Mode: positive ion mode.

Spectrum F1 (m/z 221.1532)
81.0698 5 C6H9+
95.0856 5 C7H11+
105.0699 7 C8H9+
107.0856 9 C8H11+
111.0805 34 C7H11O+
119.0856 13 C9H11+
121.1011 8 C9H13+
123.0804 6 C8H11O+ loss of C6H10O
133.1012 12 C10H13+ loss of C4H8O2
147.0805 6 C10H11O+ loss of C4H10O
147.1168 12 C11H15+ loss of C3H6O2
149.0961 6 C10H13O+ loss of C4H8O
159.1168 10 C12H15+ loss of C2H6O2
161.0962 10 C11H13O+ loss of C3H8O
161.1325 30 C12H17+ loss of C2H4O2
163.1117 8 C11H15O+ loss of C3H6O
165.0910 8 C10H13O2+ loss of C4H8
175.1117 11 C12H15O+ loss of C2H6O
175.1482 26 C13H19+ loss of CH2O2
177.1275 6 C12H17O+ loss of C2H4O
179.1069 6 C11H15O2+ loss of C3H6
185.1323 11 C14H17+ loss of 2 H2O
191.1431 20 C13H19O+ loss of CH2O
193.1588 5 C13H21O+ loss of CO
194.1537 8
203.1068 14
203.1431 34 C14H19O+ loss of H2O
221.1535 100 C14H21O2+ (precursor)
Call: The ion is C14H21O2+. tR 16.1 min.

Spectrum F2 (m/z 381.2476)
59.0493 100 C3H7O+
103.0754 19 C5H11O2+
117.0910 7 C6H13O2+
131.0703 66 C6H11O3+
Call: Ion C18H37O8+, likely [M+H]+ of C18H36O8; structure open. Class: Organooxygen compounds. tR 16.2 min.
Structure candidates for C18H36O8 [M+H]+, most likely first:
- CC(O)COC(C)COC(C)COC(C)COC(C)COC(C)C(=O)O (in silico): 18%
- CC(O)COC(C)COC(C)COC(C)C(=O)OC(C)COC(C)CO: 5%
- CC(O)COC(C)COC(C)COC(C)COC(C)COCCC(=O)O: 3%
- other: 74%

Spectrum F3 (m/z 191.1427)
69.0335 3 C4H5O+
69.0700 3 C5H9+
81.0699 3 C6H9+
93.0700 4 C7H9+ loss of C6H10O
95.0857 4 C7H11+ loss of C6H8O
105.0700 4 C8H9+ loss of C5H10O
107.0856 7 C8H11+ loss of C5H8O
109.0648 2 C7H9O+ loss of C6H10
117.0699 2 C9H9+ loss of C4H10O
119.0855 4 C9H11+ loss of C4H8O
121.0647 3 C8H9O+ loss of C5H10
121.1011 7 C9H13+ loss of C4H6O
123.0804 3 C8H11O+ loss of C5H8
131.0855 11 C10H11+ loss of C3H8O
133.1012 9 C10H13+ loss of C3H6O
135.0805 7 C9H11O+ loss of C4H8
135.1167 4 C10H15+ loss of C3H4O
145.1012 17 C11H13+ loss of C2H6O
147.1167 6 C11H15+ loss of C2H4O
149.0961 13 C10H13O+ loss of C3H6
149.1325 6 C11H17+ loss of C2H2O
161.1326 4 C12H17+ loss of CH2O
163.0751 4
163.1116 6 C11H15O+ loss of C2H4
163.1481 7 C12H19+ loss of CO
173.0962 13
173.1325 24 C13H17+ loss of H2O
191.1431 100 C13H19O+ (precursor)
Call: The ion is C13H19O+. tR 16.2 min.

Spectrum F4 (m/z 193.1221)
81.0699 5 C6H9+
91.0543 5 C7H7+
93.0700 7 C7H9+
95.0857 8 C7H11+ loss of C5H6O2
105.0370 7
105.0699 11 C8H9+ loss of C4H8O2
107.0856 31 C8H11+ loss of C4H6O2
109.0648 5 C7H9O+ loss of C5H8O
109.1011 6 C8H13+ loss of C4H4O2
119.0856 13 C9H11+ loss of C3H6O2
121.1012 5 C9H13+ loss of C3H4O2
133.1012 52 C10H13+ loss of C2H4O2
135.0804 5 C9H11O+ loss of C3H6O
135.1167 11 C10H15+ loss of C2H2O2
137.0597 12 C8H9O2+ loss of C4H8
137.0962 4 C9H13O+ loss of C3H4O
147.0806 6 C10H11O+ loss of C2H6O
147.1168 43 C11H15+ loss of CH2O2
149.0961 5 C10H13O+ loss of C2H4O
151.0754 11 C9H11O2+ loss of C3H6
151.1117 9 C10H15O+ loss of C2H2O
157.1012 4 C12H13+ loss of 2 H2O
165.1274 19 C11H17O+ loss of CO
175.0753 9
175.1119 27 C12H15O+ loss of H2O
175.1482 17
178.0777 5
193.1224 100 C12H17O2+ (precursor)
Call: The ion is C12H17O2+. tR 16.2 min.

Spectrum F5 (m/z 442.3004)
59.0493 66 C3H7O+
117.0546 100 C5H9O3+
117.0910 11 C6H13O2+
131.0703 10 C6H11O3+
Call: Ion C20H44NO9+, likely [M+NH4]+ of C20H40O9; structure open. tR 16.3 min.

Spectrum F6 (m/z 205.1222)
85.0285 4 C4H5O2+
95.0856 4 C7H11+
105.0698 6 C8H9+
107.0492 12 C7H7O+ loss of C6H10O
107.0857 5 C8H11+ loss of C5H6O2
116.1070 4
117.0699 8 C9H9+ loss of C4H8O2
119.0856 9 C9H11+ loss of C4H6O2
121.1011 6 C9H13+ loss of C4H4O2
131.0856 5 C10H11+ loss of C3H6O2
135.0804 5 C9H11O+ loss of C4H6O
135.1168 4 C10H15+ loss of C3H2O2
141.0004 4
145.1012 17 C11H13+ loss of C2H4O2
147.1167 7 C11H15+ loss of C2H2O2
149.0596 6 C9H9O2+ loss of C4H8
149.0962 7 C10H13O+ loss of C3H4O
159.1169 74 C12H15+ loss of CH2O2
161.1325 5 C12H17+ loss of CO2
163.0754 96 C10H11O2+ loss of C3H6
163.1117 9 C11H15O+ loss of C2H2O
163.1480 4
173.0270 5
177.0909 10 C11H13O2+ loss of C2H4
177.1273 8 C12H17O+ loss of CO
187.1117 20 C13H15O+ loss of H2O
187.1481 13
205.1224 100 C13H17O2+ (precursor)
Call: The ion is C13H17O2+. tR 16.3 min.

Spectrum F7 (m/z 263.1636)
81.0699 2 C6H9+
107.0856 2 C8H11+
119.0855 4 C9H11+
133.1011 4 C10H13+
135.0804 2 C9H11O+
147.0804 9 C10H11O+
151.0755 3 C9H11O2+
157.1013 3 C12H13+
159.1169 5 C12H15+
161.0961 6 C11H13O+
163.0754 2 C10H11O2+
173.1324 2 C13H17+ loss of C3H6O3
175.1482 3 C13H19+ loss of C3H4O3
179.1066 2 C11H15O2+ loss of C5H8O
185.1325 5 C14H17+ loss of C2H6O3
189.0910 6 C12H13O2+ loss of C4H10O
189.1273 2 C13H17O+ loss of C3H6O2
191.1068 2 C12H15O2+ loss of C4H8O
199.1483 3 C15H19+ loss of CH2O2 + H2O
201.1275 3 C14H17O+ loss of C2H6O2
203.1430 13 C14H19O+ loss of C2H4O2
207.1016 11 C12H15O3+ loss of C4H8
217.1222 2 C14H17O2+ loss of C2H6O
217.1587 4 C15H21O+ loss of CH2O2
227.1430 3 C16H19O+ loss of 2 H2O
245.1171 3
245.1534 12 C16H21O2+ loss of H2O
263.1638 100 C16H23O3+ (precursor)
Call: The ion is C16H23O3+. tR 16.3 min.

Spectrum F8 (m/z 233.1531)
88.0757 18
89.0791 11
106.0863 25
107.0854 6 C8H11+
107.0896 12
119.0855 6 C9H11+
121.1013 5 C9H13+
131.0855 7 C10H11+
133.1013 6 C10H13+
145.1012 13 C11H13+ loss of C4H8O2
147.1169 6 C11H15+ loss of C4H6O2
159.0804 10 C11H11O+ loss of C4H10O
159.1168 14 C12H15+ loss of C3H6O2
172.1412 11
173.0960 16 C12H13O+ loss of C3H8O
173.1326 25 C13H17+ loss of C2H4O2
175.1116 9 C12H15O+ loss of C3H6O
177.0910 6 C11H13O2+ loss of C4H8
187.1118 14 C13H15O+ loss of C2H6O
187.1481 26 C14H19+ loss of CH2O2
191.1068 7 C12H15O2+ loss of C3H6
191.1431 10 C13H19O+ loss of C2H2O
201.0910 9
205.1583 8 C14H21O+ loss of CO
215.1065 16
215.1430 21 C15H19O+ loss of H2O
219.1014 21
233.1534 100 C15H21O2+ (precursor)
Call: The ion is C15H21O2+. tR 16.3 min.

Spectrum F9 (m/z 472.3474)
57.0336 7 C3H5O+
59.0493 100 C3H7O+
87.0441 6 C4H7O2+
89.0597 81 C4H9O2+
103.0754 18 C5H11O2+
115.0754 6 C6H11O2+
117.0910 35 C6H13O2+
133.0858 6 C6H13O3+
147.1015 20 C7H15O3+
161.1171 4 C8H17O3+
175.1330 8 C9H19O3+
Call: Ion C22H50NO9+, likely [M+NH4]+ of C22H46O9; structure open. Class: Organooxygen compounds. tR 16.3 min.

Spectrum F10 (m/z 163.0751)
105.0335 100 C7H5O+ loss of C3H6O
107.0491 6 C7H7O+ loss of C3H4O
107.0855 8 C8H11+ loss of C2O2
121.0647 5 C8H9O+ loss of C2H2O
121.1012 7
135.0803 5 C9H11O+ loss of CO
135.1168 4
145.1012 4
163.0753 75 C10H11O2+ (precursor)
Call: The ion is C10H11O2+. tR 16.3 min.

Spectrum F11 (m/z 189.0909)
57.0700 1 C4H9+
62.0602 2
69.0698 2 C5H9+
77.0056 1
81.0699 1 C6H9+
83.0854 2
95.0856 2
105.0701 3 C8H9+ loss of C4H4O2
107.0854 1 C8H11+ loss of C4H2O2
109.1012 1
119.0855 6 C9H11+ loss of C3H2O2
128.1147 1
129.0697 1 C10H9+ loss of C2H4O2
131.0853 1 C10H11+ loss of C2H2O2
133.0647 2 C9H9O+ loss of C3H4O
133.1012 8 C10H13+ loss of C2O2
143.0857 5 C11H11+ loss of CH2O2
145.1012 5 C11H13+ loss of CO2
147.0443 1 C9H7O2+ loss of C3H6
147.0805 4 C10H11O+ loss of C2H2O
147.1168 6
161.0961 8 C11H13O+ loss of CO
161.1073 1
161.1325 3
171.0805 4 C12H11O+ loss of H2O
171.1167 6
174.1038 1
189.0911 100 C12H13O2+ (precursor)
Call: The ion is C12H13O2+. tR 16.4 min.

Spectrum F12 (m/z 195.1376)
69.0699 5 C5H9+
81.0701 13 C6H9+
89.0598 40
93.0699 15 C7H9+
95.0856 12 C7H11+
107.0856 22 C8H11+ loss of C4H8O2
109.1012 8 C8H13+ loss of C4H6O2
119.0854 7 C9H11+ loss of C3H8O2
121.1013 20 C9H13+ loss of C3H6O2
133.0860 10
133.1011 8 C10H13+ loss of C2H6O2
135.0805 14 C9H11O+ loss of C3H8O
135.1169 72 C10H15+ loss of C2H4O2
137.0961 10 C9H13O+ loss of C3H6O
138.0663 6
139.0754 10 C8H11O2+ loss of C4H8
149.0962 11 C10H13O+ loss of C2H6O
149.1326 79 C11H17+ loss of CH2O2
153.0910 5 C9H13O2+ loss of C3H6
159.1170 14 C12H15+ loss of 2 H2O
163.0389 22
163.0754 15
167.0855 6
167.1431 5 C11H19O+ loss of CO
177.0910 13
177.1275 84 C12H17O+ loss of H2O
181.0711 10
195.1378 100 C12H19O2+ (precursor)
Call: Ion C12H19O2+, likely [M+H]+ of C12H18O2; structure open. tR 16.4 min.

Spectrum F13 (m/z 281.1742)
95.0857 25 C7H11+
107.0855 25 C8H11+
109.1013 16 C8H13+
119.0857 21 C9H11+
133.1013 14 C10H13+
137.0598 65 C8H9O2+
137.0964 15 C9H13O+
159.1169 15 C12H15+
175.1482 41 C13H19+
185.1327 19 C14H17+ loss of C2H8O4
199.1484 16 C15H19+ loss of CH6O4
203.1430 41 C14H19O+ loss of C2H6O3
211.0966 100 C11H15O4+ loss of C5H10
217.1586 35 C15H21O+ loss of CH2O2 + H2O
221.1325 20
221.1535 34 C14H21O2+ loss of C2H4O2
231.1378 15 C15H19O2+ loss of CH6O2
235.1126 18
235.1479 17
235.1693 41 C15H23O2+ loss of CH2O2
245.1533 43 C16H21O2+ loss of 2 H2O
249.1477 38 C15H21O3+ loss of CH4O
253.1229 14
263.1078 28
263.1431 16
263.1640 75 C16H23O3+ loss of H2O
267.1588 14 C15H23O4+ loss of CH2
281.1728 85 C16H25O4+ (precursor)
Call: Ion C16H25O4+, likely [M+H]+ of C16H24O4; structure open. tR 16.4 min.

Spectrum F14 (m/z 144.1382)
57.0701 6 C4H9+ loss of C4H9NO
74.0600 6 C3H8NO+ loss of C5H10
84.0444 5
86.0601 2 C4H8NO+ loss of C4H10
88.0757 19 C4H10NO+ loss of C4H8
100.0757 2 C5H10NO+ loss of C3H8
102.0914 7 C5H12NO+ loss of C3H6
102.1277 2 C6H16N+ loss of C2H2O
107.9289 1
114.0550 6
129.0652 2
129.0700 3
144.1383 100 C8H18NO+ (precursor)
Call: Ion C8H18NO+, likely [M+H]+ of C8H17NO; structure open. Class: Fatty Acyls. tR 16.5 min.
Structure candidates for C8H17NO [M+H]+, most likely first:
- Octanamide, CCCCCCCC(N)=O: 49%
- other: 51%

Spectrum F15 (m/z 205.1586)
69.0699 2 C5H9+
81.0699 2 C6H9+
93.0700 3 C7H9+
95.0855 3 C7H11+
105.0699 2 C8H9+
107.0856 3 C8H11+ loss of C6H10O
116.1070 3
119.0855 3 C9H11+ loss of C5H10O
121.1012 5 C9H13+ loss of C5H8O
131.0856 2 C10H11+ loss of C4H10O
133.1012 2 C10H13+ loss of C4H8O
135.0806 4 C9H11O+ loss of C5H10
135.1169 3 C10H15+ loss of C4H6O
145.1012 10 C11H13+ loss of C3H8O
147.1167 7 C11H15+ loss of C3H6O
149.0961 6 C10H13O+ loss of C4H8
159.1169 10 C12H15+ loss of C2H6O
161.0961 2 C11H13O+ loss of C3H8
161.1324 5 C12H17+ loss of C2H4O
163.0754 2
163.1118 6 C11H15O+ loss of C3H6
163.1483 3 C12H19+ loss of C2H2O
177.0907 2
177.1273 4 C12H17O+ loss of C2H4
177.1638 2 C13H21+ loss of CO
187.1118 9
187.1482 12 C14H19+ loss of H2O
205.1586 100 C14H21O+ (precursor)
Call: The ion is C14H21O+. tR 16.5 min.

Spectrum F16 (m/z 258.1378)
86.0349 8
114.0662 6 C4H8N3O+
138.0775 5 C5H8N5+
156.0881 60 C5H10N5O+
184.0652 100 C6H10N5S+ loss of C4H10O
185.0495 4 C6H9N4OS+ loss of C4H11N
202.0758 98 C6H12N5OS+ loss of C4H8
211.0754 7
212.1509 6 C9H18N5O+ loss of CH2S
240.1275 57 C10H18N5S+ loss of H2O
240.2682 4
243.1146 7
258.1376 86 C10H20N5OS+ (precursor)
Call: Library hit: Terbutrynesulfoxide; C10H19N5OS; [M+H]+; CCNc1nc(NC(C)(C)C)nc(S(C)=O)n1. tR 16.5 min.

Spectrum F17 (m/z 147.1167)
53.0101 2
55.0545 3 C4H7+ loss of C7H8
58.0678 2
91.0542 13 C7H7+ loss of C4H8
105.0699 25 C8H9+ loss of C3H6
107.0857 3 C8H11+ loss of C3H4
119.0855 47 C9H11+ loss of C2H4
120.8500 2
129.0699 4
147.1169 100 C11H15+ (precursor)
Call: The ion is C11H15+. tR 16.5 min.

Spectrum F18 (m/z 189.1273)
55.0544 5 C4H7+
69.0699 2 C5H9+
73.0648 20 C4H9O+
81.0698 2 C6H9+
83.0854 2 C6H11+
91.0543 2 C7H7+ loss of C6H10O
93.0698 1 C7H9+ loss of C6H8O
95.0856 4 C7H11+ loss of C6H6O
105.0698 4 C8H9+ loss of C5H8O
107.0853 2 C8H11+ loss of C5H6O
117.0699 2 C9H9+ loss of C4H8O
117.0909 3
119.0855 9 C9H11+ loss of C4H6O
121.0647 2 C8H9O+ loss of C5H8
131.0854 3 C10H11+ loss of C3H6O
133.1012 9 C10H13+ loss of C3H4O
143.0855 6 C11H11+ loss of C2H6O
145.1012 9 C11H13+ loss of C2H4O
147.0803 8 C10H11O+ loss of C3H6
147.1168 11 C11H15+ loss of C2H2O
156.0933 3 C12H12+•
159.1168 2 C12H15+ loss of CH2O
161.0961 6 C11H13O+ loss of C2H4
161.1325 6 C12H17+ loss of CO
171.0805 4
171.1168 17 C13H15+ loss of H2O
174.1038 1
189.1273 100 C13H17O+ (precursor)
Call: The ion is C13H17O+. tR 16.6 min.

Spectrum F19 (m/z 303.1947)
69.0699 5 C5H9+
95.0856 6 C7H11+
101.0597 18 C5H9O2+
133.1012 5 C10H13+
157.1012 8 C12H13+
159.1169 5 C12H15+
161.0959 4 C11H13O+
163.1116 5 C11H15O+
171.1167 4 C13H15+
175.1116 4 C12H15O+
197.1324 6 C15H17+
203.0339 85
211.1483 5 C16H19+ loss of C3H8O3
225.1638 6 C17H21+ loss of C2H6O3
239.1432 6 C17H19O+ loss of C2H8O2
239.1796 6 C18H23+ loss of CH2O2 + H2O
243.1384 6 C16H19O2+ loss of C3H8O
243.1740 10 C17H23O+ loss of C2H4O2
257.1533 100 C17H21O2+ loss of C2H6O
257.1880 9
267.1738 7 C19H23O+ loss of 2 H2O
271.1339 4
285.1476 43
285.1843 25 C19H25O2+ loss of H2O
303.1949 37 C19H27O3+ (precursor)
Call: The ion is C19H27O3+. tR 16.6 min.

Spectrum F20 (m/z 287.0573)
231.0681 9 C13H12ClN2+ loss of C2O2
241.0525 75 C14H10ClN2+ loss of CH2O2
269.0472 100 C15H10ClN2O+ loss of H2O
269.1538 11
287.0577 41 C15H12ClN2O2+ (precursor)
Call: Oxazepam, C15H11ClN2O2, [M+H]+, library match (level 2). SMILES O=C1Nc2ccc(Cl)cc2C(c2ccccc2)=NC1O. Belongs to Benzodiazepines. tR 16.6 min.

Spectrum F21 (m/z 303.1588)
95.0855 7 C7H11+
101.0597 16 C5H9O2+
107.0856 6 C8H11+
119.0855 4 C9H11+
121.1011 4 C9H13+
135.0802 5 C9H11O+
145.1009 4 C11H13+
149.0961 5 C10H13O+
157.1013 9 C12H13+
159.1171 5 C12H15+
163.1117 6 C11H15O+
175.1119 5 C12H15O+
183.1172 5 C14H15+
203.0339 72 C11H7O4+
211.1479 7 C16H19+ loss of C2H4O4
225.1635 6 C17H21+ loss of CH2O4
239.1430 5 C17H19O+ loss of CH2O2 + H2O
239.1791 6
243.1381 8 C16H19O2+ loss of C2H4O2
243.1739 11
245.1167 11 C15H17O3+ loss of C3H6O
257.1533 100 C17H21O2+ loss of CH2O2
257.1882 11
261.1484 5 C16H21O3+ loss of C2H2O
267.1741 8
285.1479 35 C18H21O3+ loss of H2O
285.1845 26
303.1580 80 C18H23O4+ (precursor)
Call: The ion is C18H23O4+. tR 16.6 min.

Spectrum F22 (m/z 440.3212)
57.0337 13 C3H5O+
59.0493 72 C3H7O+
97.0648 14 C6H9O+
115.0754 100 C6H11O2+
117.0910 28 C6H13O2+
175.1329 5 C9H19O3+
Call: Ion C21H46NO8+, likely [M+NH4]+ of C21H42O8; structure open. Class: Organooxygen compounds. tR 16.6 min.
Structure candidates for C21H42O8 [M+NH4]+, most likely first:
- CC(O)COC(C)COC(C)COC(C)COC(C)COC(C)COCC1CO1 (in silico): 10%
- CC(=O)COC(C)COC(C)COC(C)COC(C)COC(C)COC(C)CO (in silico): 3%
- other: 87%

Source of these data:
Mass spectrometer: Q Exactive HF
Extract: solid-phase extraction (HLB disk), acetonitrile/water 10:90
Setting: river, Luxembourg monitoring
Method: LC-HRMS Q Exactive HF, positive mode
Material: river surface water
Dataset: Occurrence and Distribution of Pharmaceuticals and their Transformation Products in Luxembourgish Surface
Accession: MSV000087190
